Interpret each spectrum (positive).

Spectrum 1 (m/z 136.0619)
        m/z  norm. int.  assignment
    94.0405           2 C4H4N3+ (CH2N2 lost)
   119.0355           4 C5H3N4+ (NH3 lost)
   136.0620         100 C5H6N5+ precursor
Annotation: The ion is C5H6N5+. Eluted at 20.5 min. CE 30.

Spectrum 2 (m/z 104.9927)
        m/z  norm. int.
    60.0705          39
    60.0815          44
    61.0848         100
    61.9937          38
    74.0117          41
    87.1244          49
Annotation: No annotation. Eluted at 20.5 min. CE 30.

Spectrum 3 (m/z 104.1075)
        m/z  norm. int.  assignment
    58.0659           9 C3H8N+ dimethyliminium
    59.0737           1
    60.0815          28 C3H10N+ protonated trimethylamine
   104.1075         100 C5H14NO+ precursor
Annotation: [M]+ of C5H14NO: Choline, C[N+](C)(C)CCO. Eluted at 20.5 min. CE 30.
Candidates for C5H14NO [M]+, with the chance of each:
- Choline, C[N+](C)(C)CCO (93%)
- none of these (7%)

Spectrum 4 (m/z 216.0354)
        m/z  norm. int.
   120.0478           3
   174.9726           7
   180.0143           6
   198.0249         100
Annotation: Not annotated. Eluted at 20.5 min. CE 30.

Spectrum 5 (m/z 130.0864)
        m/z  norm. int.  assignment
    57.0707          24 C4H9+ (C2H3NO2 lost)
    74.0972          13 C4H12N+ (C2O2 lost)
    84.0450          17 C4H6NO+ (C2H6O lost)
    84.0814         100 C5H10N+ (CH2O2 lost)
    99.9774           5
   130.0865          35 C6H12NO2+ precursor
Annotation: The ion is C6H12NO2+. Class: Carboxylic acids and derivatives. Possibly formed in the source. Eluted at 20.5 min. CE 30.

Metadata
Source: Mus musculus
Instrument: Thermo Q Exactive HF-X Orbitrap
Genotype: hepatic Pptc7 knockout
Treatment: fasting 18 h
Method: HILIC positive mode
Material: Liver
Extract: acetonitrile/methanol/water 4/4/2
Dataset: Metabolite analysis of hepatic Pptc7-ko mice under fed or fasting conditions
